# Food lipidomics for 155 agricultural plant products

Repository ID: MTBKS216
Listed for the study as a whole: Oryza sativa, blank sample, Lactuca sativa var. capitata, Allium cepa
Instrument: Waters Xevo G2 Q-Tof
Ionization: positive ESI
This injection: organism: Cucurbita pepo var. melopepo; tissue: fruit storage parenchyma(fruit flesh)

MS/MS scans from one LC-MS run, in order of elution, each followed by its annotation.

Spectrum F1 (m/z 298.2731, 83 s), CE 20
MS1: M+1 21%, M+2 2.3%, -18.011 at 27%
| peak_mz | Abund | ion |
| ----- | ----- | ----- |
| 105.0711 | 312 | C8H9+ |
| 106.1383 | 152 |  |
| 107.0825 | 267 |  |
| 108.0848 | 137 |  |
| 109.0654 | 141 | C7H9O+ |
| 109.1012 | 333 | C8H13+ |
| 111.0813 | 133 | C7H11O+ |
| 119.0853 | 257 | C9H11+ |
| 121.1021 | 398 | C9H13+ |
| 122.1019 | 150 |  |
| 123.1214 | 170 |  |
| 135.1027 | 204 |  |
| 147.1158 | 428 | C11H15+ |
| 154.1189 | 120 |  |
| 167.0713 | 163 |  |
| 168.0810 | 156 |  |
| 169.0904 | 111 |  |
| 250.2526 | 243 | C17H32N+ |
| 261.2469 | 501 |  |
| 262.2523 | 430 | C18H32N+ |
| 280.2637 | 1000 | C18H34NO+ |
| 281.2668 | 393 |  |
-> Composition C18H36NO2+; not identified further.

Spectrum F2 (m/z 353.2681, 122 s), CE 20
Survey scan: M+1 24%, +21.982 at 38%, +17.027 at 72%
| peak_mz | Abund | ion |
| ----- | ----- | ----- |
| 105.0696 | 358 | C8H9+ |
| 107.0874 | 986 |  |
| 109.1025 | 928 | C8H13+ |
| 117.0693 | 221 | C9H9+ |
| 119.0862 | 279 | C9H11+ |
| 121.1020 | 966 | C9H13+ |
| 123.1169 | 347 | C9H15+ |
| 124.1194 | 272 |  |
| 131.0792 | 187 |  |
| 131.0870 | 776 | C10H11+ |
| 135.1013 | 418 | C6H15O3+ |
| 135.1175 | 716 | C10H15+ |
| 145.0949 | 317 |  |
| 149.1315 | 461 | C11H17+ |
| 159.1190 | 369 |  |
| 161.1360 | 201 |  |
| 163.1502 | 249 |  |
| 173.1274 | 427 |  |
| 177.1649 | 244 | C13H21+ |
| 243.2141 | 231 |  |
| 261.2208 | 1000 | C18H29O+ |
| 262.2277 | 258 |  |
-> Ion C21H37O4+, likely [M+H]+ of C21H36O4; structure open.

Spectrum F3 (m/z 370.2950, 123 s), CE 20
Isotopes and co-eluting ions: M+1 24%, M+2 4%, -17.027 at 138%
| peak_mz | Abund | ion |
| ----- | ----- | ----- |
| 105.0722 | 293 |  |
| 107.0854 | 1000 | C8H11+ |
| 109.1025 | 228 | C8H13+ |
| 110.1075 | 322 |  |
| 119.0902 | 293 |  |
| 121.1024 | 640 | C9H13+ |
| 123.1192 | 239 |  |
| 131.0859 | 357 | C10H11+ |
| 133.1021 | 230 | C10H13+ |
| 135.1196 | 619 |  |
| 145.1076 | 271 |  |
| 147.1157 | 206 | C11H15+ |
| 149.1241 | 306 |  |
| 149.1330 | 229 | C11H17+ |
| 149.1421 | 284 |  |
| 159.1196 | 315 |  |
| 161.1355 | 182 |  |
| 163.1487 | 123 | C12H19+ |
| 173.1323 | 331 | C13H17+ |
| 243.2193 | 157 |  |
| 261.2220 | 351 | C18H29O+ |
| 262.2209 | 132 |  |
-> Composition C21H40NO4+; not identified further. Another ion of the same compound would help confirm this.

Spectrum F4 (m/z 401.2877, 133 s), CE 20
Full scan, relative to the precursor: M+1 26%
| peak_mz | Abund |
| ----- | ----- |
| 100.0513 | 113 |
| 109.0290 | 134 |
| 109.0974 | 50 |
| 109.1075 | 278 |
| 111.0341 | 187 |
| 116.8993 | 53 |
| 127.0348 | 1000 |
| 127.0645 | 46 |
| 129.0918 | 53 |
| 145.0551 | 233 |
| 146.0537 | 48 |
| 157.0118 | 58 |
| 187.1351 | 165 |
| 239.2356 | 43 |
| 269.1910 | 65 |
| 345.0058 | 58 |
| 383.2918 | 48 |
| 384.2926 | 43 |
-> Unassigned.

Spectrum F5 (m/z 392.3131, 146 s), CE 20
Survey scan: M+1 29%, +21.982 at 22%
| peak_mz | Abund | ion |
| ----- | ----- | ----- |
| 107.0804 | 84 |  |
| 107.0898 | 58 |  |
| 111.1041 | 34 |  |
| 119.0825 | 85 |  |
| 119.0912 | 36 |  |
| 121.1015 | 82 | C9H13+ |
| 131.0822 | 135 |  |
| 132.0907 | 524 |  |
| 132.1034 | 1000 | C6H14NO2+ |
| 133.1019 | 77 | C10H13+ |
| 133.1111 | 32 |  |
| 136.0993 | 39 |  |
| 145.0879 | 229 |  |
| 149.0235 | 43 | C8H5O3+ |
| 149.1341 | 48 | C11H17+ |
| 156.1396 | 36 |  |
| 166.1046 | 37 |  |
| 173.1473 | 31 |  |
| 217.0506 | 48 |  |
| 261.2215 | 38 |  |
| 346.3117 | 51 | C23H40NO+ |
-> Composition C24H42NO3+; not identified further.

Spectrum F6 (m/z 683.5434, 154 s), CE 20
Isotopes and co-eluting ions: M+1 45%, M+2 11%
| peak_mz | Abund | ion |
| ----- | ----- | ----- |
| 353.2629 | 1000 | C19H38NaO4+ |
| 354.2685 | 118 |  |
| 369.7037 | 160 |  |
-> Composition C38H76NaO8+; not identified further.

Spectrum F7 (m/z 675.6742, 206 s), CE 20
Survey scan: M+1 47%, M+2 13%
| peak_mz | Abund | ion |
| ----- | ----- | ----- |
| 109.1020 | 42 | C8H13+ |
| 111.1177 | 44 | C8H15+ |
| 135.1197 | 32 |  |
| 149.1333 | 67 | C11H17+ |
| 163.1499 | 40 |  |
| 167.1436 | 32 |  |
| 303.3027 | 81 |  |
| 321.3124 | 197 | C22H41O+ |
| 321.3255 | 54 | C21H41N2+ |
| 322.3202 | 45 |  |
| 338.3408 | 1000 | C22H44NO+ |
| 339.3441 | 198 |  |
-> Composition C44H87N2O2+; not identified further. Class: Fatty Acyls.

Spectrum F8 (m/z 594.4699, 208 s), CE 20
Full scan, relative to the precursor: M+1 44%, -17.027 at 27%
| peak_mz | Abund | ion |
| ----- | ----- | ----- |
| 109.1017 | 45 | C8H13+ |
| 111.1130 | 50 |  |
| 127.0416 | 83 |  |
| 145.0510 | 247 | C6H9O4+ |
| 147.1164 | 81 | C11H15+ |
| 149.1260 | 104 |  |
| 149.1357 | 109 |  |
| 161.1325 | 142 | C12H17+ |
| 163.0583 | 95 |  |
| 165.1678 | 56 |  |
| 175.1497 | 73 | C13H19+ |
| 189.1666 | 63 |  |
| 203.1760 | 84 |  |
| 215.1818 | 55 |  |
| 217.1918 | 52 |  |
| 229.2023 | 79 |  |
| 315.3048 | 58 | C23H39+ |
| 329.3166 | 61 |  |
| 397.3806 | 1000 | C29H49+ |
| 398.3808 | 255 | C28H48N+ |
| 399.3833 | 50 |  |
| 404.9424 | 95 |  |
-> Composition C35H64NO6+; not identified further.

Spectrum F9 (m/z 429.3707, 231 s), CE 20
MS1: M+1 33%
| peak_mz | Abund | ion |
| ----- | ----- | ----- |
| 107.0807 | 99 |  |
| 121.1045 | 48 |  |
| 137.0948 | 66 | C9H13O+ |
| 149.0966 | 109 | C10H13O+ |
| 150.1032 | 44 |  |
| 163.1093 | 363 |  |
| 164.1161 | 34 |  |
| 165.0918 | 1000 | C10H13O2+ |
| 166.0962 | 83 |  |
| 173.0941 | 53 |  |
| 175.1096 | 60 |  |
| 177.0942 | 109 |  |
| 185.0920 | 49 |  |
| 187.1084 | 34 |  |
| 191.1066 | 120 | C12H15O2+ |
| 205.1259 | 74 |  |
| 219.1381 | 66 | C14H19O2+ |
| 262.1639 | 62 |  |
| 262.2177 | 44 |  |
| 345.2677 | 189 |  |
| 397.3586 | 57 |  |
| 411.3586 | 94 | C29H47O+ |
-> Composition C29H49O2+; not identified further.

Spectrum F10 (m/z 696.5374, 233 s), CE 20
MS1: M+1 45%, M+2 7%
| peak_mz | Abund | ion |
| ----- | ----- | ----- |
| 245.2270 | 37 |  |
| 250.2480 | 49 |  |
| 262.2543 | 1000 | C18H32N+ |
| 263.2566 | 208 |  |
| 272.2514 | 39 |  |
| 280.2642 | 30 |  |
| 516.4728 | 216 |  |
| 517.4788 | 116 |  |
| 518.4935 | 110 | C34H64NO2+ |
| 534.4839 | 58 | C34H64NO3+ |
| 696.5432 | 251 | precursor |
-> Composition C40H74NO8+; not identified further.

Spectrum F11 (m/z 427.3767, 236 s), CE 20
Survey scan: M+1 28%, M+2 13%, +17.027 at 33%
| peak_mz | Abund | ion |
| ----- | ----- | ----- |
| 121.1045 | 244 |  |
| 137.0979 | 37 |  |
| 139.1126 | 324 | C9H15O+ |
| 140.1276 | 40 |  |
| 149.0991 | 38 |  |
| 157.1236 | 49 | C9H17O2+ |
| 165.0874 | 135 |  |
| 175.1175 | 35 |  |
| 185.1055 | 167 |  |
| 185.1184 | 1000 | C10H17O3+ |
| 186.1236 | 85 |  |
-> Ion C26H51O4+, likely [M+H]+ of C26H50O4; structure open.
Possible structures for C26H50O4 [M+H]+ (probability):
bis (2ethylhexyl) sebacate, CCCCC(CC)COC(=O)CCCCCCCCC(=O)OCC(CC)CCCC, p=0.14
Dioctyl sebacate, CCCCCCCCOC(=O)CCCCCCCCC(=O)OCCCCCCCC, p=0.08
not listed, p=0.78

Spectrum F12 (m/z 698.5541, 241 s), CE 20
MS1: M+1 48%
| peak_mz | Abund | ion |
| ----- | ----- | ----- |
| 250.2508 | 36 |  |
| 262.1505 | 36 |  |
| 262.2516 | 1000 | C18H32N+ |
| 263.2554 | 240 |  |
| 280.2657 | 80 | C18H34NO+ |
| 500.4845 | 69 | C34H62NO+ |
| 518.4875 | 231 |  |
| 519.4877 | 127 | C38H63+ |
| 680.5469 | 275 | C40H74NO7+ |
| 681.5498 | 95 |  |
-> Ion C40H76NO8+, likely [M+H]+ of C40H75NO8; structure open.

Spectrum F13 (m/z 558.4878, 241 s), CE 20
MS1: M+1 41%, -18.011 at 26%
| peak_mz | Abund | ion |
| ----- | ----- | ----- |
| 250.2543 | 52 | C17H32N+ |
| 262.2528 | 1000 | C18H32N+ |
| 263.2560 | 217 |  |
| 280.2649 | 141 | C18H34NO+ |
| 281.2677 | 31 |  |
| 522.4639 | 35 |  |
| 540.4774 | 90 | C36H62NO2+ |
-> Composition C36H64NO3+; not identified further.

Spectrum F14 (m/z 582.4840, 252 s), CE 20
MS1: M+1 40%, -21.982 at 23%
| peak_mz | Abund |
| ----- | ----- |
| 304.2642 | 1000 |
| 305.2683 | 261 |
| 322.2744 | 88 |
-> Lipid Cer 36:4;O2 (C36H65NO3, [M+Na]+); chains and positions are not fixed. Another ion of the same compound would help confirm this.

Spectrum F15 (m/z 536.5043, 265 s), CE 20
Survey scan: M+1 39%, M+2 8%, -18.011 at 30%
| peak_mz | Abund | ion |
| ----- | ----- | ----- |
| 250.2555 | 57 | C17H32N+ |
| 256.2637 | 42 | C16H34NO+ |
| 262.2531 | 1000 | C18H32N+ |
| 263.2571 | 197 |  |
| 280.2655 | 131 | C18H34NO+ |
| 281.2656 | 34 |  |
| 518.4946 | 94 | C34H64NO2+ |
| 519.4955 | 38 |  |
-> Composition C34H66NO3+; not identified further.

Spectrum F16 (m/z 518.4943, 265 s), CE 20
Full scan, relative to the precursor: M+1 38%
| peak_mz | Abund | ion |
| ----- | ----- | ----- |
| 109.1037 | 32 |  |
| 120.0804 | 57 | C8H10N+ |
| 133.1028 | 34 |  |
| 250.2538 | 87 | C17H32N+ |
| 256.2626 | 35 |  |
| 262.2525 | 1000 | C18H32N+ |
| 263.2518 | 209 |  |
| 263.2689 | 101 |  |
| 280.2654 | 91 | C18H34NO+ |
-> Ion C34H64NO2+, likely [M+H-H2O]+ of C34H65NO3; structure open.

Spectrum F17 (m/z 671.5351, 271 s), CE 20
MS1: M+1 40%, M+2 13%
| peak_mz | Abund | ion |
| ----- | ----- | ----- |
| 107.0930 | 74 |  |
| 117.0887 | 49 |  |
| 121.0921 | 60 |  |
| 259.2079 | 79 | C18H27O+ |
| 282.2130 | 68 |  |
| 341.1534 | 49 |  |
| 467.1961 | 52 |  |
| 495.4474 | 65 | C30H59N2O3+ |
| 498.3920 | 1000 | C32H52NO3+ |
| 498.4498 | 57 | C30H60NO4+ |
| 498.5089 | 57 |  |
| 512.3879 | 57 |  |
| 523.4794 | 90 | C32H63N2O3+ |
| 595.4776 | 63 |  |
-> Composition C41H71N2O5+; not identified further. Another ion of the same compound would help confirm this.

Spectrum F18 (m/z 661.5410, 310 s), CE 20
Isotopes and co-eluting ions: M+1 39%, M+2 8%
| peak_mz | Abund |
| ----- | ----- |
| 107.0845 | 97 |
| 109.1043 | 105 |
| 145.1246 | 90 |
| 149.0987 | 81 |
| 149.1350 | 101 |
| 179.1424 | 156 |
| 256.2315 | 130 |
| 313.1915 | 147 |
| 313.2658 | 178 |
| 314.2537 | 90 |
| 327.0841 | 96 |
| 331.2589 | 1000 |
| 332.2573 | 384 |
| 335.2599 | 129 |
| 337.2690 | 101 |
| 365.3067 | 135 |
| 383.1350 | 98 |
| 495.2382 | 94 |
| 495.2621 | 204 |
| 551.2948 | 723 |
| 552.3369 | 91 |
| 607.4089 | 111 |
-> No annotation.

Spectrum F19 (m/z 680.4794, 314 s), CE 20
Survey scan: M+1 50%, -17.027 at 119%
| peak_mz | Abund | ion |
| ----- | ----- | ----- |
| 327.0768 | 90 | C18H16O4P+ |
| 383.1417 | 168 | C22H24O4P+ |
| 383.1653 | 35 |  |
| 384.1327 | 34 |  |
| 439.2011 | 382 | C26H32O4P+ |
| 440.2075 | 141 |  |
| 441.1492 | 37 |  |
| 495.2681 | 1000 | C30H40O4P+ |
| 496.2477 | 90 |  |
| 496.2773 | 323 |  |
| 497.2690 | 50 |  |
| 551.3269 | 522 | C34H48O4P+ |
| 552.3324 | 226 |  |
| 553.3321 | 59 |  |
| 607.3898 | 364 | C38H56O4P+ |
| 607.4083 | 141 |  |
| 608.3873 | 224 | C37H55NO4P+ |
| 609.3949 | 41 |  |
| 663.4587 | 554 | C42H64O4P+ |
| 664.4603 | 271 |  |
| 665.4465 | 33 |  |
| 665.4741 | 50 |  |
-> Composition C42H67NO4P+; not identified further.

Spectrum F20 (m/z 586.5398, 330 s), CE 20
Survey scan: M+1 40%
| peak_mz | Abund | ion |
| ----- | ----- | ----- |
| 109.1018 | 47 | C8H13+ |
| 239.2367 | 34 |  |
| 269.2600 | 37 |  |
| 311.6776 | 67 |  |
| 313.2744 | 1000 | C19H37O3+ |
| 313.3538 | 35 |  |
| 314.2743 | 202 |  |
| 551.5018 | 426 | C35H67O4+ |
| 552.5124 | 161 |  |
-> diacylglycerol; DG 16:0_16:0; C35H68O5; [M+NH4]+.

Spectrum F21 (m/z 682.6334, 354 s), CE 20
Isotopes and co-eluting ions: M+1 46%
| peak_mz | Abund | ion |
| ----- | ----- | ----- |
| 109.1019 | 31 |  |
| 119.0868 | 35 |  |
| 121.1029 | 32 |  |
| 133.1022 | 41 | C10H13+ |
| 245.2280 | 78 | C18H29+ |
| 250.2514 | 37 |  |
| 262.2531 | 426 | C18H32N+ |
| 263.2349 | 68 | C18H31O+ |
| 263.2539 | 101 |  |
| 280.2636 | 371 | C18H34NO+ |
| 281.2668 | 91 |  |
| 298.2740 | 187 | C18H36NO2+ |
| 299.2781 | 44 |  |
| 316.2850 | 33 |  |
| 384.3811 | 74 | C24H50NO2+ |
| 628.6025 | 36 |  |
| 646.6105 | 220 | C42H80NO3+ |
| 647.6159 | 117 |  |
| 664.6227 | 1000 | C42H82NO4+ |
| 665.6246 | 505 |  |
| 666.6295 | 137 |  |
| 682.6320 | 439 | precursor |
-> Composition C42H84NO5+; not identified further.

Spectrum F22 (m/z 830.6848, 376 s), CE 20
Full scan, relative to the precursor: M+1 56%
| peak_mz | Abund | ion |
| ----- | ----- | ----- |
| 109.0306 | 45 |  |
| 109.1022 | 33 |  |
| 127.0402 | 217 | C6H7O3+ |
| 145.0519 | 72 |  |
| 239.2382 | 331 | C16H31O+ |
| 240.2394 | 60 |  |
| 255.2132 | 35 |  |
| 257.2465 | 72 | C16H33O2+ |
| 383.2770 | 197 |  |
| 383.2946 | 120 | C26H39O2+ |
| 384.2839 | 55 |  |
| 395.3682 | 151 | C29H47+ |
| 396.3630 | 45 | C28H46N+ |
| 401.2902 | 1000 | C22H41O6+ |
| 402.2921 | 245 |  |
| 403.2939 | 48 |  |
-> Ion C51H92NO7+, likely [M+NH4]+ of C51H88O7; structure open. Class: Steroids and steroid derivatives.
Possible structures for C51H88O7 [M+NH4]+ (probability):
CCCCCCCCCCCCCCCC(=O)OCC1OC(OC2CCC3(C)C(CC=C4C3CCC3(C)C4CCC3C(C)C=CC(CC)C(C)C)C2)C(O)C(O)C1O, p=0.30
not listed, p=0.70

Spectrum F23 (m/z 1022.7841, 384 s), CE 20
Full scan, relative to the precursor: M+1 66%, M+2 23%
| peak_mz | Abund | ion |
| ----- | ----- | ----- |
| 221.2277 | 30 |  |
| 237.2266 | 36 |  |
| 239.2348 | 403 | C16H31O+ |
| 240.2428 | 51 |  |
| 261.2247 | 52 |  |
| 313.2754 | 158 | C19H37O3+ |
| 314.2864 | 49 | C22H36N+ |
| 335.2582 | 146 | C21H35O3+ |
| 336.2622 | 41 |  |
| 369.2710 | 37 |  |
| 397.2599 | 135 | C22H37O6+ |
| 398.2624 | 42 |  |
| 415.2363 | 134 |  |
| 415.2687 | 1000 | C22H39O7+ |
| 416.2656 | 264 | C21H38NO7+ |
| 416.3118 | 41 |  |
| 573.4770 | 45 | C33H65O7+ |
| 574.4748 | 32 |  |
| 591.4891 | 69 | C33H67O8+ |
| 1022.7994 | 66 |  |
-> Composition C59H108NO12+; not identified further.

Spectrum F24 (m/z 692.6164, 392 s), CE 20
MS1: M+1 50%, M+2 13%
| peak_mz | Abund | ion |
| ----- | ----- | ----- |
| 109.0995 | 48 |  |
| 121.1012 | 44 | C9H13+ |
| 123.1202 | 56 |  |
| 135.1194 | 60 |  |
| 137.1350 | 37 |  |
| 145.1038 | 36 |  |
| 149.1326 | 46 | C11H17+ |
| 243.2132 | 71 | C18H27+ |
| 261.2150 | 81 |  |
| 261.2249 | 212 |  |
| 295.9922 | 49 |  |
| 317.2487 | 61 | C21H33O2+ |
| 335.2574 | 459 | C21H35O3+ |
| 336.2490 | 40 |  |
| 336.2647 | 90 |  |
| 397.3662 | 664 | C25H49O3+ |
| 398.3745 | 151 |  |
| 657.5787 | 1000 | C43H77O4+ |
| 658.5851 | 437 |  |
| 659.5798 | 68 |  |
| 659.6172 | 43 |  |
| 675.5928 | 41 | C43H79O5+ |
-> Lipid: DG 18:3_22:0 (C43H78O5, [M+NH4]+).

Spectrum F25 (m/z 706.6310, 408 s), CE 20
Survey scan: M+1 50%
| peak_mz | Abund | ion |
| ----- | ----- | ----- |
| 109.1022 | 45 | C8H13+ |
| 111.1029 | 36 |  |
| 121.1085 | 49 |  |
| 123.1215 | 43 |  |
| 161.1319 | 41 | C12H17+ |
| 163.1451 | 38 |  |
| 210.1640 | 74 |  |
| 243.2034 | 47 |  |
| 261.2189 | 157 | C18H29O+ |
| 262.2218 | 42 |  |
| 318.2480 | 38 |  |
| 335.2590 | 224 | C21H35O3+ |
| 336.2479 | 101 |  |
| 336.2733 | 47 | C17H38NO5+ |
| 337.2837 | 38 |  |
| 411.3837 | 646 | C26H51O3+ |
| 412.3848 | 112 |  |
| 412.4049 | 37 |  |
| 671.5980 | 1000 | C44H79O4+ |
| 672.5955 | 576 | C43H78NO4+ |
| 672.6569 | 83 |  |
| 673.6110 | 151 |  |
-> Composition C44H84NO5+; not identified further.
